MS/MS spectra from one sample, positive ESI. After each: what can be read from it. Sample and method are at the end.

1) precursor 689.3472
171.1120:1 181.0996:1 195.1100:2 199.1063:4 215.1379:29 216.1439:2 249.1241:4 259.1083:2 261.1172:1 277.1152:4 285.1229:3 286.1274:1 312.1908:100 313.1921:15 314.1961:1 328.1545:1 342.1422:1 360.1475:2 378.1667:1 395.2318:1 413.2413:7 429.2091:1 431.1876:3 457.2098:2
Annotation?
Likely formula C33H48N6O10 ([M+H]+, ion C33H49N6O10+). Class: Polypeptides. Retention time: 3.6 min.
Peak assignments: 413.2413 C24H33N2O4+; 312.1908 C15H26N3O4+; 215.1379 C10H19N2O3+; 199.1063 C9H15N2O3+
Possible structures for C33H48N6O10 [M+H]+ (probability): CC(C)C(NC(=O)C1CCCN1C(=O)C1CCCN1C(=O)C(NC(=O)C(Cc1ccccc1)NC(=O)C(N)CCC(=O)O)C(C)O)C(=O)O (in silico) (21%); not listed (79%)

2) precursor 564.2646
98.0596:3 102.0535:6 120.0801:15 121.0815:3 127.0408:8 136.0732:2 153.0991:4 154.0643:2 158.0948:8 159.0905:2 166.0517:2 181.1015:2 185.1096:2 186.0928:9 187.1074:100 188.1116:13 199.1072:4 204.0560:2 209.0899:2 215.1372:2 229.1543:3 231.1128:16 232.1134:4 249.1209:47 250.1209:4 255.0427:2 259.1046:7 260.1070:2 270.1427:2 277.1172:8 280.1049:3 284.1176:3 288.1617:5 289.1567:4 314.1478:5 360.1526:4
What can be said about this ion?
Likely formula C26H37N5O9 ([M+H]+, ion C26H38N5O9+). Retention time: 3.1 min.
Peak assignments: 314.1478 C17H20N3O3+; 277.1172 C14H17N2O4+; 250.1209 C17H16NO+; 199.1072 C9H15N2O3+; 187.1074 C8H15N2O3+; 158.0948 C11H12N+; 120.0801 C8H10N+; 102.0535 C4H8NO2+
Possible structures for C26H37N5O9 [M+H]+ (probability): CC(NC(=O)C1CCCN1C(=O)C(NC(=O)C(Cc1ccccc1)NC(=O)C(N)CCC(=O)O)C(C)O)C(=O)O (in silico) (20%); not listed (80%)

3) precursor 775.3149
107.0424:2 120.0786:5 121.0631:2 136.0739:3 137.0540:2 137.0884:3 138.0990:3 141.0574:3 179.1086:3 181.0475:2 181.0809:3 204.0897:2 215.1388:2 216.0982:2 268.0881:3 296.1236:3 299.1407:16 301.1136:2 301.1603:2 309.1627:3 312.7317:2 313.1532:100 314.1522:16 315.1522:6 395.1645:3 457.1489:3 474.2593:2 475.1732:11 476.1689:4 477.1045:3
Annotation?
Likely formula C40H46N4O12 ([M+H]+, ion C40H47N4O12+). Class: Tetrapyrroles and derivatives. Retention time: 5.8 min.
Peak assignments: 476.1689 C27H26NO7+; 315.1522 C14H23N2O6+; 314.1522 C22H20NO+; 313.1532 C18H21N2O3+; 299.1407 C22H19O+

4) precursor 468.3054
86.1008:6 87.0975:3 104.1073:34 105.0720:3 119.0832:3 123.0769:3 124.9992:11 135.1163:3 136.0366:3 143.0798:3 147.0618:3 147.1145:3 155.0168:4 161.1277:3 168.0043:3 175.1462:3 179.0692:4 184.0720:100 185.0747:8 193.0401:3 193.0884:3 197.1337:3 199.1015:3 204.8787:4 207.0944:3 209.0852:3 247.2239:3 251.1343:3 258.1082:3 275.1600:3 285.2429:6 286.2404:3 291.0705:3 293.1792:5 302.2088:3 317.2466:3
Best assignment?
Fragments are those of a lysophosphatidylcholine. Mass fits LPC 14:0, C22H46NO7P, as [M+H]+. Retention time: 6.1 min.
Peak assignments: 184.0720 C5H15NO4P+; 179.0692 C10H11O3+; 124.9992 C2H6O4P+; 104.1073 C5H14NO+

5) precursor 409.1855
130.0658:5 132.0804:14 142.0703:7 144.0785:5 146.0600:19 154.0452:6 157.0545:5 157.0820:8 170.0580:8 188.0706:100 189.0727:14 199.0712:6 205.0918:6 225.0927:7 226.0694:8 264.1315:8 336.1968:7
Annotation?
Ion formula C22H25N4O4+; adduct and structure open. Retention time: 2.6 min.
Peak assignments: 205.0918 C6H13N4O4+; 199.0712 C8H11N2O4+; 188.0706 C11H10NO2+; 146.0600 C9H8NO+; 132.0804 C9H10N+
Possible structures for C11H12N2O2 [2M+H]+ (probability): Tryptophan, NC(Cc1c[nH]c2ccccc12)C(=O)O (30%); not listed (70%)

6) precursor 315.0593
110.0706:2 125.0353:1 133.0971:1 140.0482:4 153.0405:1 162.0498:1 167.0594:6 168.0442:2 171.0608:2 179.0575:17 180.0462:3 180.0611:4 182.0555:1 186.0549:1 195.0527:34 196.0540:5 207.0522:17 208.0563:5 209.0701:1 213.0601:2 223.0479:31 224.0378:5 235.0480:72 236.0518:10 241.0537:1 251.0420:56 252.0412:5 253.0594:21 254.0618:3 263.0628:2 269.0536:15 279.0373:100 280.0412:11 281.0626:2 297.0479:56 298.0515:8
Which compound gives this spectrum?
Likely formula C15H10N2O6 ([M+H]+, ion C15H11N2O6+). Retention time: 2.9 min.
Peak assignments: 297.0479 C15H9N2O5+ (loss of H2O); 269.0536 C14H9N2O4+ (loss of CH2O2); 253.0594 C14H9N2O3+ (loss of CH2O3); 251.0420 C11H9NO6+•; 167.0594 C11H7N2+; 140.0482 C10H6N+

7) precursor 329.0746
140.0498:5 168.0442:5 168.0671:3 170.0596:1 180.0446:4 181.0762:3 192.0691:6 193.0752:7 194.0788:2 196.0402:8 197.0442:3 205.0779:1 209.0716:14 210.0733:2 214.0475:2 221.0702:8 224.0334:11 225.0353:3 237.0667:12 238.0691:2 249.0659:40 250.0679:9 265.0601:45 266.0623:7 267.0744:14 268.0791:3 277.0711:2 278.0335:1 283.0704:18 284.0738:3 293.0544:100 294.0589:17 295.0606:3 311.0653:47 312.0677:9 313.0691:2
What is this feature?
Likely formula C16H12N2O6 ([M+H]+, ion C16H13N2O6+). Retention time: 2.8 min.
Peak assignments: 311.0653 C16H11N2O5+ (loss of H2O); 293.0544 C16H9N2O4+ (loss of 2 H2O); 283.0704 C15H11N2O4+ (loss of CH2O2); 267.0744 C15H11N2O3+ (loss of CH2O3); 265.0601 C15H9N2O3+ (loss of CH2O2 + H2O); 221.0702 C14H9N2O+; 193.0752 C13H9N2+; 168.0442 C11H6NO+
Possible structures for C16H12N2O6 [M+H]+ (probability): Actinocin, Cc1c2oc3c(C)ccc(C(=O)O)c3nc-2c(C(=O)O)c(N)c1=O (11%); not listed (89%)

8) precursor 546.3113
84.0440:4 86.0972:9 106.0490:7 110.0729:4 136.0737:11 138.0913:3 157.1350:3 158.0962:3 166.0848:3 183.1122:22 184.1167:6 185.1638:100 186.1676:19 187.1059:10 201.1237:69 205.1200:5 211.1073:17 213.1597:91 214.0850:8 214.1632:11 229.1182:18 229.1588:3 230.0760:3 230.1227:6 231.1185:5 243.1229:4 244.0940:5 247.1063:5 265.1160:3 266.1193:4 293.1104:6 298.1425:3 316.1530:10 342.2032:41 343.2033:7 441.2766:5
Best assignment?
Likely formula C24H43N5O9 ([M+H]+, ion C24H44N5O9+). Retention time: 3.0 min.
Peak assignments: 342.2032 C21H28NO3+; 247.1063 C13H15N2O3+; 229.1182 C10H17N2O4+; 214.0850 C13H12NO2+; 213.1597 C11H21N2O2+; 211.1073 C10H15N2O3+; 187.1059 C8H15N2O3+; 185.1638 C10H21N2O+; 183.1122 C9H15N2O2+; 136.0737 C6H8N4+•; 106.0490 C3H8NO3+

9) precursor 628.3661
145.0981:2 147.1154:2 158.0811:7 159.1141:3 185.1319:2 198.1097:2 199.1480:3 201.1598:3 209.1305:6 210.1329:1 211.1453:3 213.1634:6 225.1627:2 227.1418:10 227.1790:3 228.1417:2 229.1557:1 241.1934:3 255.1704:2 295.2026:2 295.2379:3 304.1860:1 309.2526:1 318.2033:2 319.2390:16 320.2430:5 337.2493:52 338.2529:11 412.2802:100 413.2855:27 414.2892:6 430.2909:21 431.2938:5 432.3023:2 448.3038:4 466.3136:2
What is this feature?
Ion formula C32H54NO11+; adduct and structure open. Class: Steroids and steroid derivatives. Retention time: 4.7 min.
Peak assignments: 448.3038 C26H42NO5+; 412.2802 C23H40O6+•; 337.2493 C24H33O+; 319.2390 C24H31+; 227.1418 C16H19O+; 213.1634 C16H21+; 209.1305 C16H17+; 158.0811 C7H12NO3+

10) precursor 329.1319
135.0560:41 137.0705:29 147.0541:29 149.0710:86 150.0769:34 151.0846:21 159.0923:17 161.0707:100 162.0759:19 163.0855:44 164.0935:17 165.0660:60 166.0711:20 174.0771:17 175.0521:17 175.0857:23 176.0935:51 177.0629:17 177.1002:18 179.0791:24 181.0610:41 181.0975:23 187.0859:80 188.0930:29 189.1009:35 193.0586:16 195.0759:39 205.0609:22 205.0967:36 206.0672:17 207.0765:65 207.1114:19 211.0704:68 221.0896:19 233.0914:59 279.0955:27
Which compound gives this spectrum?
Ion formula C14H21N2O7+; adduct and structure open. Retention time: 3.1 min.
Peak assignments: 279.0955 C13H15N2O5+ (loss of CH6O2); 233.0914 C12H13N2O3+ (loss of C2H8O4); 211.0704 C9H11N2O4+; 207.1114 C11H15N2O2+; 206.0672 C10H10N2O3+•; 205.0967 C11H13N2O2+; 195.0759 C9H11N2O3+; 189.1009 C11H13N2O+; 188.0930 C11H12N2O+•; 187.0859 C11H11N2O+; 176.0935 C10H12N2O+•; 175.0857 C10H11N2O+; 174.0771 C10H10N2O+•; 165.0660 C8H9N2O2+; 164.0935 C9H12N2O+•; 163.0855 C9H11N2O+; 161.0707 C9H9N2O+; 149.0710 C8H9N2O+; 147.0541 C8H7N2O+; 137.0705 C7H9N2O+

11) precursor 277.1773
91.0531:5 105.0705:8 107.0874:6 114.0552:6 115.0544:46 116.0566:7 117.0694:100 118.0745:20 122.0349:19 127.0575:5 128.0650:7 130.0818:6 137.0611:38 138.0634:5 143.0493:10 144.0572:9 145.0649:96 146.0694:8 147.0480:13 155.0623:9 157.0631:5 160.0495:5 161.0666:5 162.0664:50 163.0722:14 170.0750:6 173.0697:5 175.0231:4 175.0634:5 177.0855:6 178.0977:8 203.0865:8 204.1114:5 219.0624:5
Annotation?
Ion formula C17H25O3+; adduct and structure open. Retention time: 5.5 min.
Peak assignments: 162.0664 C10H10O2+•; 145.0649 C10H9O+; 143.0493 C10H7O+; 122.0349 C7H6O2+•; 117.0694 C9H9+; 115.0544 C9H7+; 91.0531 C7H7+
Possible structures for C17H26O4 [M+H-H2O]+ (probability): 6-Gingerol, CCCCCC(O)CC(=O)CCc1ccc(O)c(OC)c1 (49%); not listed (51%)

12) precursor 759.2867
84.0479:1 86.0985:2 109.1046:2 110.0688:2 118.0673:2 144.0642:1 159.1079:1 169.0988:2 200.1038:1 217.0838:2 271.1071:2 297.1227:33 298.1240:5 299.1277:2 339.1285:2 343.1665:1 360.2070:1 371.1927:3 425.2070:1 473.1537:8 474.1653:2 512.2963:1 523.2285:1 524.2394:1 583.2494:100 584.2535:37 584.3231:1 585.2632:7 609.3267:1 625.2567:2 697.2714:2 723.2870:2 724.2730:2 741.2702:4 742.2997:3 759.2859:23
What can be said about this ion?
Likely formula C39H42N4O12 ([M+H]+, ion C39H43N4O12+). Class: Tetrapyrroles and derivatives. Retention time: 5.0 min.
Peak assignments: 759.2859 C39H43N4O12+ (precursor); 741.2702 C39H41N4O11+ (loss of H2O); 473.1537 C23H25N2O9+; 297.1227 C17H17N2O3+

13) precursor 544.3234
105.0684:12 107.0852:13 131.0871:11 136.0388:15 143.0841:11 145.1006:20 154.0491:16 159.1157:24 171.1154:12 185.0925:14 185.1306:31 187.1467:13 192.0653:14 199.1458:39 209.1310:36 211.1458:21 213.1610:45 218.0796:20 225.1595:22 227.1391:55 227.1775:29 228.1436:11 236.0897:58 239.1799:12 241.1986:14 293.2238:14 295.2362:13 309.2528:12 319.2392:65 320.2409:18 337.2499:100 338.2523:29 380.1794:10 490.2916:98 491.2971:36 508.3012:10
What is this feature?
Likely formula C31H45NO7 ([M+H]+, ion C31H46NO7+). Class: Steroids and steroid derivatives. Retention time: 5.7 min.
Peak assignments: 508.3012 C31H42NO5+ (loss of 2 H2O); 490.2916 C31H40NO4+ (loss of 3 H2O); 337.2499 C24H33O+; 319.2392 C24H31+; 293.2238 C22H29+; 236.0897 C12H14NO4+; 227.1775 C17H23+; 218.0796 C12H12NO3+; 209.1310 C16H17+; 192.0653 C10H10NO3+; 187.1467 C14H19+; 185.1306 C14H17+; 171.1154 C13H15+; 159.1157 C12H15+; 154.0491 C7H8NO3+; 145.1006 C11H13+; 143.0841 C11H11+; 136.0388 C7H6NO2+; 107.0852 C8H11+; 105.0684 C8H9+
Possible structures for C31H45NO7 [M+H]+ (probability): CC(CCC(=O)Nc1ccc(O)c(C(=O)O)c1)C1CCC2C3C(O)CC4CC(O)CCC4(C)C3CC(O)C12C (in silico) (19%); not listed (81%)

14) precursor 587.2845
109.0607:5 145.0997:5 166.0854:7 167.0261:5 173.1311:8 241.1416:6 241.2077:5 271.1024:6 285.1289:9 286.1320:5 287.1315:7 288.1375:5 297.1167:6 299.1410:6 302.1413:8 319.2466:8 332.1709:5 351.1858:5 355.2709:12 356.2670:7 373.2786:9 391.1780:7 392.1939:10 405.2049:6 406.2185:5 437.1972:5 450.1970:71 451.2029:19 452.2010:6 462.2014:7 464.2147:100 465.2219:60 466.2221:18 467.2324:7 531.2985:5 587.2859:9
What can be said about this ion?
Likely formula C33H38N4O6 ([M+H]+, ion C33H39N4O6+). Retention time: 4.8 min.
Peak assignments: 587.2859 C33H39N4O6+ (precursor); 467.2324 C30H31N2O3+; 465.2219 C26H31N3O5+•; 464.2147 C26H30N3O5+; 437.1972 C32H25N2+; 392.1939 C23H26N3O3+; 391.1780 C27H23N2O+; 299.1410 C22H19O+; 297.1167 C12H17N4O5+; 288.1375 C20H18NO+; 286.1320 C19H16N3+; 271.1024 C10H15N4O5+; 241.1416 C13H21O4+; 173.1311 C13H17+; 166.0854 C9H12NO2+; 145.0997 C11H13+; 109.0607 C2H9N2O3+
Possible structures for C33H38N4O6 [M+H]+ (probability): C=CC1=C(C)C(Cc2[nH]c(C=c3[nH]c(=CC4=NC(=O)C(C)C4=CC)c(C)c3CCC(=O)O)c(CCC(=O)O)c2C)NC1=O (30%); not listed (70%)

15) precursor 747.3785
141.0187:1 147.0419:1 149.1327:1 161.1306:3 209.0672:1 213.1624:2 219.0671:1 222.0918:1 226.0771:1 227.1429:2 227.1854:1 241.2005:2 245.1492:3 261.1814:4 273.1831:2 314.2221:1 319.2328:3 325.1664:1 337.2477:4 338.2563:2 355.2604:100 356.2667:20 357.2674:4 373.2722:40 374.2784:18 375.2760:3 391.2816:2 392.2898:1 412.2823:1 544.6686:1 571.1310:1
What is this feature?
Ion formula C36H59O16+; adduct and structure open. Class: Steroids and steroid derivatives. Retention time: 4.7 min.
Peak assignments: 373.2722 C24H37O3+; 355.2604 C24H35O2+

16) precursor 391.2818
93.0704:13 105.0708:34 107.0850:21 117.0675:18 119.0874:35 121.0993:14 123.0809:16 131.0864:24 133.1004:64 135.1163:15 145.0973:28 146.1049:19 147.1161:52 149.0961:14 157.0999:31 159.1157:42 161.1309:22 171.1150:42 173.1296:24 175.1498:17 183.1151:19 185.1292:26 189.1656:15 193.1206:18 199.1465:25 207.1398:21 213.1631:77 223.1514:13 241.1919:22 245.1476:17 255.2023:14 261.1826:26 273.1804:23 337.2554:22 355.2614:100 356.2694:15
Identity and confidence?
[M+H-H2O]+ of C24H40O5: cholic acid, CC(CCC(=O)O)C1CCC2C3C(O)CC4CC(O)CCC4(C)C3CC(O)C12C, or an isomer much like it. Class: Steroids and steroid derivatives. Retention time: 5.5 min.
Peak assignments: 356.2694 C24H36O2+•; 355.2614 C24H35O2+ (loss of 2 H2O); 261.1826 C17H25O2+; 213.1631 C16H21+; 199.1465 C15H19+; 193.1206 C12H17O2+; 183.1151 C14H15+; 171.1150 C13H15+; 161.1309 C12H17+; 159.1157 C12H15+; 157.0999 C12H13+; 149.0961 C10H13O+; 147.1161 C11H15+; 135.1163 C10H15+; 133.1004 C10H13+; 107.0850 C8H11+; 93.0704 C7H9+
Possible structures (probability): 3alpha,12alpha-Dihydroxy-5beta-chol-8-en-24-oic Acid, CC(CCC(=O)O)C1CCC2C3=C(CC(O)C21C)C1(C)CCC(O)CC1CC3 as [M+H]+ (16%); cholic acid, CC(CCC(=O)O)C1CCC2C3C(O)CC4CC(O)CCC4(C)C3CC(O)C12C as [M+H-H2O]+ (10%); avicholic acid, CC(CCC(=O)O)C1C(O)CC2C3C(O)CC4CC(O)CCC4(C)C3CCC21C as [M+H-H2O]+ (3%); not listed (71%)

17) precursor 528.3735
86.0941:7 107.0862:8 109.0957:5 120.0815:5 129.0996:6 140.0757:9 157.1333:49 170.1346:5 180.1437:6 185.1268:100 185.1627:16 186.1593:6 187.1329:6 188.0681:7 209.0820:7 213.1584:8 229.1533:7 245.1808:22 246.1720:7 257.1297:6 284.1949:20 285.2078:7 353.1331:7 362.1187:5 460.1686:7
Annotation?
Likely formula C26H49N5O6 ([M+H]+, ion C26H50N5O6+). Retention time: 4.2 min.
Peak assignments: 284.1949 C14H26N3O3+; 229.1533 C11H21N2O3+; 213.1584 C11H21N2O2+; 209.0820 C12H9N4+; 186.1593 C9H20N3O+; 185.1268 C9H17N2O2+; 180.1437 C5H18N5O2+; 157.1333 C8H17N2O+

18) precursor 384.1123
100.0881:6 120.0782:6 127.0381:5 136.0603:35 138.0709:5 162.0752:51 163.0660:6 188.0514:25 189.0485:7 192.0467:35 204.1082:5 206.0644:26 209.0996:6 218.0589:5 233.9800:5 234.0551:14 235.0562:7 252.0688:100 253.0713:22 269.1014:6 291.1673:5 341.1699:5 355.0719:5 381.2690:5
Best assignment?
C14H17N5O8, [M+H]+: S-N6-succinyladenosine or an isomer (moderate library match). O=C(O)CC(Nc1ncnc2c1ncn2C1OC(CO)C(O)C1O)C(=O)O. Belongs to Purine nucleosides. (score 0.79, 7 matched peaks). Retention time: 2.7 min.
Peak assignments: 206.0644 C7H12NO6+; 162.0752 C6H12NO4+

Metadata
The study covers: Homo sapiens, Bacteria
Instrument: Orbitrap Fusion
Preparation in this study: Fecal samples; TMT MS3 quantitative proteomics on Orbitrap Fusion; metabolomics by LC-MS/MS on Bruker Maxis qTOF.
Project: UC Severity Multiomics MSV000082094
Tags: Ulcerative Colitis, Metaproteomics, Quantitative Proteomics
Accession: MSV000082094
